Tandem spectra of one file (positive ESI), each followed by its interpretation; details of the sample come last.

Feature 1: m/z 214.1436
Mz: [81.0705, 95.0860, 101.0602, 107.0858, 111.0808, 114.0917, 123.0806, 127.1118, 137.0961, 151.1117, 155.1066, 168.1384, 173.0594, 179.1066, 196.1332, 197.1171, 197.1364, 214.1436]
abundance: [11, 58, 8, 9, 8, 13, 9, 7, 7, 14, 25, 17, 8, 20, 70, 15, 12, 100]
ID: Composition C11H20NO3+; not identified further. Observed at 2.2 min.

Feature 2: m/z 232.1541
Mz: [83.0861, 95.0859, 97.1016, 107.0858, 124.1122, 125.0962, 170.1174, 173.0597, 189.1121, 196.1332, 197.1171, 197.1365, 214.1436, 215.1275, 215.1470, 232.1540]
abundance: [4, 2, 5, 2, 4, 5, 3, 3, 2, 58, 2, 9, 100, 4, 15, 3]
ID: Fragments: 214.1436 C11H20NO3+, 196.1332 C11H18NO2+. Composition C11H22NO4+; not identified further. Observed at 2.2 min.

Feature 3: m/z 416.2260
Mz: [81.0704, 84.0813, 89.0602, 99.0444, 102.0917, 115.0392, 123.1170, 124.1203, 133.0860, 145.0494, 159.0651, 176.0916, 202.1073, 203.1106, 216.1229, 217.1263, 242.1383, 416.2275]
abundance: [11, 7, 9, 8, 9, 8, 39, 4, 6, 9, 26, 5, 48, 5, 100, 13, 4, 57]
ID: Assigned ions: 216.1229 C10H18NO4+, 202.1073 C9H16NO4+, 159.0651 C7H11O4+, 123.1170 C9H15+. Likely formula C20H33NO8 ([M+H]+, ion C20H34NO8+). Observed at 2.2 min.

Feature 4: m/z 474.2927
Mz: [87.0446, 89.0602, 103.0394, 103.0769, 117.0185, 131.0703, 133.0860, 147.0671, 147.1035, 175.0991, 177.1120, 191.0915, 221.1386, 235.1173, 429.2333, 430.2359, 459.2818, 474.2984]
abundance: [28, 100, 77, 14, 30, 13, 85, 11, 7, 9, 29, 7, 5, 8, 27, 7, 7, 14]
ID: Peaks explained: 177.1120 C8H17O4+, 117.0185 C4H5O4+, 103.0394 C4H7O3+, 89.0602 C4H9O2+. Likely formula C20H40O11 ([M+NH4]+, ion C20H44NO11+). Observed at 2.2 min.
Possible structures for C20H40O11 [M+NH4]+ (probability): CCOC(=O)COCCOCCOCCOCCOCCOCCOCCOCCO (in silico) 0.19; something else 0.81

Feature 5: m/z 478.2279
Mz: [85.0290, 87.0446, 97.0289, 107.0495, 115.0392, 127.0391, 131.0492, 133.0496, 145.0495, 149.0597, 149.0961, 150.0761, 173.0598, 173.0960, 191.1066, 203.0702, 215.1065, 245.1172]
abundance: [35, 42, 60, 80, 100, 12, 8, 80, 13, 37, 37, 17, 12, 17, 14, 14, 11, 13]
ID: Peaks explained: 149.0597 C9H9O2+, 133.0496 C5H9O4+, 115.0392 C5H7O3+, 107.0495 C7H7O+, 97.0289 C5H5O2+, 87.0446 C4H7O2+. Level 2: C21H32O11 | [M+NH4]+ | CC(CCc1ccc(O)cc1)OC1OC(COC2OCC(O)(CO)C2O)C(O)C(O)C1O Regioisomers cannot be ruled out by MS2. Belongs to Fatty Acyls. Observed at 2.2 min.

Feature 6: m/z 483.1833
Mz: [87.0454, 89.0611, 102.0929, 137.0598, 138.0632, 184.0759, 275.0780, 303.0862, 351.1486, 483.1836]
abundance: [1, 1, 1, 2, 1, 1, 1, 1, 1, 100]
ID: Unknown. Observed at 2.2 min.

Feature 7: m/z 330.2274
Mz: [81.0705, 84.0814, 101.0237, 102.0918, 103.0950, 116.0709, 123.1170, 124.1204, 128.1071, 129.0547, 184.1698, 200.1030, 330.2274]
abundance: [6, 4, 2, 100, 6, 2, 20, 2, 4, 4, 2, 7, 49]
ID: Fragments: 123.1170 C9H15+, 102.0918 C5H12NO+. Likely formula C17H31NO5 ([M+H]+, ion C17H32NO5+). Class: Fatty Acyls. Observed at 2.2 min.
Possible structures for C17H31NO5 [M+H]+ (probability): CCOC(=O)CCC(=O)OC1CC(C)(C)N(CCO)C(C)(C)C1 (in silico) 0.20; CCOC(=O)CCC(=O)OC(C)N1C(C)(C)CC(O)CC1(C)C 0.03; something else 0.77

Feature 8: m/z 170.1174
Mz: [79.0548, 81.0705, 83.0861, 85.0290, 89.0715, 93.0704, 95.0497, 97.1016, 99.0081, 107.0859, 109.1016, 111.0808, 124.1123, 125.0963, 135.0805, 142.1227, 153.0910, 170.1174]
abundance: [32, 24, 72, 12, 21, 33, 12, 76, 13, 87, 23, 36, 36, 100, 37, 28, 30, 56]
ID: Fragment formulas: 135.0805 C9H11O+, 107.0859 C8H11+, 97.1016 C7H13+, 83.0861 C6H11+. Composition C9H16NO2+; not identified further. Observed at 2.2 min.
Possible structures for C9H17NO3 [M+H-H2O]+ (probability): 9-amino-9-oxononanoic acid, NC(=O)CCCCCCCC(=O)O 0.10; something else 0.90

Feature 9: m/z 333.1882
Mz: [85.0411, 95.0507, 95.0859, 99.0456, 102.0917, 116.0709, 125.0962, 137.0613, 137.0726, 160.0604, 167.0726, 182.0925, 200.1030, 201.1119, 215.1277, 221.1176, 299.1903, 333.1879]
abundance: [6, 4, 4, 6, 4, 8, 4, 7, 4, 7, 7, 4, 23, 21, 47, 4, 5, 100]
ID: Likely formula C14H30O7 ([M+Na]+, ion C14H30NaO7+). This ion alone may not settle the call. Observed at 2.2 min.

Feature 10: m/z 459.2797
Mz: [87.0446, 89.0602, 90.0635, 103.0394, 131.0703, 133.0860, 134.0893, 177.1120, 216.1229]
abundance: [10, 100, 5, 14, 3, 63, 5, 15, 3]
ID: Peaks explained: 177.1120 C8H17O4+, 89.0602 C4H9O2+. Best structure, with high confidence: decaethylene glycol, OCCOCCOCCOCCOCCOCCOCCOCCOCCOCCO (C20H42O11, [M+H]+). Observed at 2.3 min.
Possible structures for C20H42O11 [M+H]+ (probability): decaethylene glycol, OCCOCCOCCOCCOCCOCCOCCOCCOCCOCCO 0.90; something else 0.10

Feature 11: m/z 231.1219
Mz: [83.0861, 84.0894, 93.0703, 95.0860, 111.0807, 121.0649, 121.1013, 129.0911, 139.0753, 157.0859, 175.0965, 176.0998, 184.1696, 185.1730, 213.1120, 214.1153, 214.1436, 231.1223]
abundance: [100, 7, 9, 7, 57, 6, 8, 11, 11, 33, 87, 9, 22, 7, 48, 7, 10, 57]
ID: Main product ions: 175.0965 C8H15O4+, 83.0861 C6H11+. Likely formula C11H18O5 ([M+H]+, ion C11H19O5+). Observed at 2.3 min.
Possible structures for C11H18O5 [M+H]+ (probability): 8-(oxiran-2-ylmethoxy)-8-oxooctanoic acid, O=C(O)CCCCCCC(=O)OCC1CO1 0.23; something else 0.77

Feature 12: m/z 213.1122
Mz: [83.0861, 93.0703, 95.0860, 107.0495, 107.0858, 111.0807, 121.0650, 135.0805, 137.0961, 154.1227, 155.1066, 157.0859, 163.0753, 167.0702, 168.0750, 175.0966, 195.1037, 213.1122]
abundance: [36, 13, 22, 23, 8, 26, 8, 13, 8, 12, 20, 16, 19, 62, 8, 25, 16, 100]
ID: Main product ions: 167.0702 C9H11O3+, 83.0861 C6H11+. Composition C11H17O4+; not identified further. Observed at 2.3 min.

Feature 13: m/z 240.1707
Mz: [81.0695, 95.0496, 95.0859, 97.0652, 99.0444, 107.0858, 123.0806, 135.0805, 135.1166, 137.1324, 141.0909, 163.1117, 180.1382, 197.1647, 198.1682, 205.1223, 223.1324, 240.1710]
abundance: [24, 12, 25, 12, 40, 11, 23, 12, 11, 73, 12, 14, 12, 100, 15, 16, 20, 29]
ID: Likely formula C12H21N3O2 ([M+H]+, ion C12H22N3O2+). Observed at 2.3 min.
Possible structures (probability): (5-isocyanato-1,3,3-trimethylcyclohexyl)methylurea, CC1(C)CC(N=C=O)CC(C)(CNC(N)=O)C1 as [M+H]+ 0.18; [3-(isocyanatomethyl)-3,5,5-trimethylcyclohexyl]urea, CC1(C)CC(NC(N)=O)CC(C)(CN=C=O)C1 as [M+H]+ 0.05; Isophorone diisocyanate, CC1(C)CC(N=C=O)CC(C)(CN=C=O)C1 as [M+NH4]+ 0.04; something else 0.73

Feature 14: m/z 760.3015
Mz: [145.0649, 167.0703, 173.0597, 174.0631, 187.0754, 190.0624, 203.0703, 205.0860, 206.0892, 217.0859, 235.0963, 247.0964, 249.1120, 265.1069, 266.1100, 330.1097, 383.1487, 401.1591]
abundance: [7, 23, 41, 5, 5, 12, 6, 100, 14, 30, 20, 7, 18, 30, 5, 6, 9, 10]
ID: Assigned ions: 265.1069 C14H17O5+, 217.0859 C13H13O3+, 205.0860 C12H13O3+, 173.0597 C11H9O2+. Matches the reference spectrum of Eleutheroside E. Formula C34H46O18, ion [M+NH4]+, structure COc1cc(C2OCC3C(c4cc(OC)c(OC5OC(CO)C(O)C(O)C5O)c(OC)c4)OCC23)cc(OC)c1OC1OC(CO)C(O)C(O)C1O. No standard was run, so an isomer is possible. Observed at 2.3 min.

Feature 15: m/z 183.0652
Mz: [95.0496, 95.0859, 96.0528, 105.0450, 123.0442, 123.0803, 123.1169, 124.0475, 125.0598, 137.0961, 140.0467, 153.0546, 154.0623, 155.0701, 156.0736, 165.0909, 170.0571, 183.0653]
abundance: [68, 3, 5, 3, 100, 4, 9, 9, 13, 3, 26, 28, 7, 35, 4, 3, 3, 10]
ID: Peaks explained: 123.0442 C7H7O2+, 95.0496 C6H7O+. Likely formula C9H10O4 ([M+H]+, ion C9H11O4+). Observed at 2.3 min.
Possible structures for C9H10O4 [M+H]+ (probability): Syringaldehyde, COc1cc(C=O)cc(OC)c1O 0.29; 5-hydroxy-2,4-dimethoxybenzaldehyde, COc1cc(OC)c(C=O)cc1O 0.03; 4-hydroxy-2,5-dimethoxybenzaldehyde, COc1cc(C=O)c(OC)cc1O 0.03; something else 0.65

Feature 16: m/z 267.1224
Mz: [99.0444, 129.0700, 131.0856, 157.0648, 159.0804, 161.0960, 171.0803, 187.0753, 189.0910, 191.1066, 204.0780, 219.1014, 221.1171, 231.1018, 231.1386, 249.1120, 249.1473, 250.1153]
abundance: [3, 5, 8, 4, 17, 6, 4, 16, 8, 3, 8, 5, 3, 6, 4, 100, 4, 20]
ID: Peaks explained: 249.1120 C14H17O4+, 187.0753 C12H11O2+, 159.0804 C11H11O+. Likely formula C14H18O5 ([M+H]+, ion C14H19O5+). Observed at 2.3 min.

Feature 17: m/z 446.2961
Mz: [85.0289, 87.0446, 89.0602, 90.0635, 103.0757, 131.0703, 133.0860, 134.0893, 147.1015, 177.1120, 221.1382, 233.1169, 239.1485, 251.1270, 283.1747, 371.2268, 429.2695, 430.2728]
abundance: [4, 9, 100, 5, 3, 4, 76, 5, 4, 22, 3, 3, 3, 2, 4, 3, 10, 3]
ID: Fragment formulas: 429.2695 C19H41O10+, 283.1747 C12H27O7+, 177.1120 C8H17O4+, 147.1015 C7H15O3+, 89.0602 C4H9O2+, 87.0446 C4H7O2+. Likely formula C19H40O10 ([M+NH4]+, ion C19H44NO10+). Class: Organooxygen compounds. Observed at 2.4 min.
Possible structures for C19H40O10 [M+NH4]+ (probability): CC(O)COCCOCCOCCOCCOCCOCCOCCOCCO 0.27; CC(CO)OCCOCCOCCOCCOCCOCCOCCOCCO (in silico) 0.09; nonaethylene glycol monomethyl ether, COCCOCCOCCOCCOCCOCCOCCOCCOCCO 0.07; OCCCOCCOCCOCCOCCOCCOCCOCCOCCO (in silico) 0.04; something else 0.53

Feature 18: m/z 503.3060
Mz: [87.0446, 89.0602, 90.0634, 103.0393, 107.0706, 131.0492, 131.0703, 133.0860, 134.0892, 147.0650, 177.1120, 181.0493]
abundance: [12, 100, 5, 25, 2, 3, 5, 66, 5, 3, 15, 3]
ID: Main product ions: 177.1120 C8H17O4+, 131.0703 C6H11O3+, 107.0706 C4H11O3+, 89.0602 C4H9O2+, 87.0446 C4H7O2+. Neutral formula C22H46O12 ([M+H]+); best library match undecaethylene glycol, SMILES OCCOCCOCCOCCOCCOCCOCCOCCOCCOCCOCCO. (Organic oxygen compounds / Organooxygen compounds). Observed at 2.4 min.

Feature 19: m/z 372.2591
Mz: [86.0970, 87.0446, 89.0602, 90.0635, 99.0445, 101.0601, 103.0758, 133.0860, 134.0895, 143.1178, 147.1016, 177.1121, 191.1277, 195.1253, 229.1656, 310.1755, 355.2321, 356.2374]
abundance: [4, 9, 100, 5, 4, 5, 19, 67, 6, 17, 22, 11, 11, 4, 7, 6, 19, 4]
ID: Likely formula C16H34O8 ([M+NH4]+, ion C16H38NO8+). Class: Organooxygen compounds. Observed at 2.4 min.
Possible structures for C16H34O8 [M+NH4]+ (probability): COCCOCCOCCOCCOCCOCCOCCOC 0.08; CC(O)COC(C)COCCOCCOCCOCCOCCO (in silico) 0.06; OCCCOCCOCCOCCOCCOCCOCCCO 0.04; something else 0.82

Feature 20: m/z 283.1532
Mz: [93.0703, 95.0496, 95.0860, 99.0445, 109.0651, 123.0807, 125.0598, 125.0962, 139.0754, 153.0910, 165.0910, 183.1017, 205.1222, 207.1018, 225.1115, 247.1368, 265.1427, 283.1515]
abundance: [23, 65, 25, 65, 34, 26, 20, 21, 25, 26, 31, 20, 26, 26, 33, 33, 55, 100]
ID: Unassigned. Observed at 2.4 min.

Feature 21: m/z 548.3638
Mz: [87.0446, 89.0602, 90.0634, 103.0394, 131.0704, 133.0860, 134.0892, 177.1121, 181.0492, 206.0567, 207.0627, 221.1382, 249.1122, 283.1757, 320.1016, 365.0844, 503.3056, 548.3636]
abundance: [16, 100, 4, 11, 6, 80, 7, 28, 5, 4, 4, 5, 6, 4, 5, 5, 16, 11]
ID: Main product ions: 503.3056 C22H47O12+, 249.1122 C14H17O4+, 177.1121 C8H17O4+, 103.0394 C4H7O3+, 89.0602 C4H9O2+, 87.0446 C4H7O2+. Likely formula C24H50O12 ([M+NH4]+, ion C24H54NO12+). Class: Organooxygen compounds. Observed at 2.4 min.
Possible structures for C24H50O12 [M+NH4]+ (probability): CCOCCOCCOCCOCCOCCOCCOCCOCCOCCOCCOCCO (in silico) 0.13; something else 0.87

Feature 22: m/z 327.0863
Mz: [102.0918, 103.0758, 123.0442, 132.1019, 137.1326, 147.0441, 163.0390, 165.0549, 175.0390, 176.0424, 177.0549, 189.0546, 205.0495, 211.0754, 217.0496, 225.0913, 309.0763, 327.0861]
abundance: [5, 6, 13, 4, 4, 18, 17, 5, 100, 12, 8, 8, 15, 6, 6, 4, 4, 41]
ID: Fragments: 205.0495 C11H9O4+, 189.0546 C11H9O3+, 175.0390 C10H7O3+, 163.0390 C9H7O3+, 147.0441 C9H7O2+, 123.0442 C7H7O2+. Composition C18H15O6+; not identified further. Observed at 2.4 min.

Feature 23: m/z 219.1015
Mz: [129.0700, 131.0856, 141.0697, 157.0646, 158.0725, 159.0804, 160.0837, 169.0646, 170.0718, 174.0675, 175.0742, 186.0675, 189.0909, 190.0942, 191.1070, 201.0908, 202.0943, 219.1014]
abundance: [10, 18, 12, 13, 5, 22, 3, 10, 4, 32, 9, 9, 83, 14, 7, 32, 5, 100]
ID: Assigned ions: 201.0908 C13H13O2+, 189.0909 C12H13O2+, 159.0804 C11H11O+, 131.0856 C10H11+. Composition C13H15O3+; not identified further. Observed at 2.4 min.

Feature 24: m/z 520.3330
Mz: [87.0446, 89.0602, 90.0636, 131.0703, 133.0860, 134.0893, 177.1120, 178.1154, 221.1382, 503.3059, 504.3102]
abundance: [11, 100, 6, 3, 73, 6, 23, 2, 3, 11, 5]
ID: Neutral losses: H3N (ammonia) to 503.3059. Putatively undecaethylene glycol (C22H46O12, [M+NH4]+): OCCOCCOCCOCCOCCOCCOCCOCCOCCOCCOCCO. Observed at 2.4 min.

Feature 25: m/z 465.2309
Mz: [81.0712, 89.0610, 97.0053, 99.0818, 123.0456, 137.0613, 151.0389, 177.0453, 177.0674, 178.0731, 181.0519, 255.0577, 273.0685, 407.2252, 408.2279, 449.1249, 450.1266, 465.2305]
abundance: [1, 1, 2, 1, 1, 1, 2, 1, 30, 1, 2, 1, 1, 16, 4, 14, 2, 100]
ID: Likely formula C19H38O11 ([M+Na]+, ion C19H38NaO11+). This ion alone may not settle the call. Observed at 2.4 min.

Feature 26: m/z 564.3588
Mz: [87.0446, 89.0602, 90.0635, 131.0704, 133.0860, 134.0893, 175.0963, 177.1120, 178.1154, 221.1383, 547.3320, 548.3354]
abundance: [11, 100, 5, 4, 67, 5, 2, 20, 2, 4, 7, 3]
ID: Fragment formulas: 177.1120 C8H17O4+, 89.0602 C4H9O2+, 87.0446 C4H7O2+. C24H50O13, seen as [M+NH4]+. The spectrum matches dodecaethylene glycol, OCCOCCOCCOCCOCCOCCOCCOCCOCCOCCOCCOCCO (MSI level 2). (Organic oxygen compounds / Organooxygen compounds). Observed at 2.4 min.

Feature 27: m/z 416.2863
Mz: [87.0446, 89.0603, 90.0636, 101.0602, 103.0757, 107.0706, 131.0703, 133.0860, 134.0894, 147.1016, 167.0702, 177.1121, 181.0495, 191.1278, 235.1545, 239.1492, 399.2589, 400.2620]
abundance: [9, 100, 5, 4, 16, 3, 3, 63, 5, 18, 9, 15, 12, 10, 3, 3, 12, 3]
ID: Peaks explained: 177.1121 C8H17O4+, 147.1016 C7H15O3+, 103.0757 C5H11O2+, 89.0603 C4H9O2+. Likely formula C18H38O9 ([M+NH4]+, ion C18H42NO9+). Class: Organooxygen compounds. Observed at 2.5 min.
Possible structures for C18H38O9 [M+NH4]+ (probability): CC(O)COC(C)COCCOCCOCCOCCOCCOCCO (in silico) 0.13; COCCOCCOCCOCCOCCOCCOCCOCCCO 0.05; COCCOCCOCCOCCOCCOCCOCCOCCOC 0.05; CC(CO)OCC(C)OCCOCCOCCOCCOCCOCCO (in silico) 0.03; something else 0.74

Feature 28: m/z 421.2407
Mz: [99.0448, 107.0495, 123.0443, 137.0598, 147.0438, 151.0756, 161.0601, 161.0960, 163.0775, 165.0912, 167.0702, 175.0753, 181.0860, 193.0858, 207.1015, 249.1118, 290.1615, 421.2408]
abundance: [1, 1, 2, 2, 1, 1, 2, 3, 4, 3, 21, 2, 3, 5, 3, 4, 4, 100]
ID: Likely formula C18H38O9 ([M+Na]+, ion C18H38NaO9+). Class: Organooxygen compounds. This ion alone may not settle the call. Observed at 2.5 min.

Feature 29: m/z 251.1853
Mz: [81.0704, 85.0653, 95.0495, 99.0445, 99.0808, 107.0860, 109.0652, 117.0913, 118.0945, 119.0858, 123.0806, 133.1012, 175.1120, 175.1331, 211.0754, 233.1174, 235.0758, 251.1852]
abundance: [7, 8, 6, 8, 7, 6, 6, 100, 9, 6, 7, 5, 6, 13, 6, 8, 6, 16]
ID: Main product ions: 175.1331 C9H19O3+, 117.0913 C6H13O2+, 99.0445 C5H7O2+, 85.0653 C5H9O+. Likely formula C12H26O5 ([M+H]+, ion C12H27O5+). Class: Organooxygen compounds. Observed at 2.5 min.

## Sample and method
Listed for the study as a whole: Homo sapiens, environmental samples
Mass spectrometer: Orbitrap (Q-Exactive)
Study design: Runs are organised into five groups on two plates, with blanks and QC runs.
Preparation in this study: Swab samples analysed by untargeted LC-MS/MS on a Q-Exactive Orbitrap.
Material: swab
Repository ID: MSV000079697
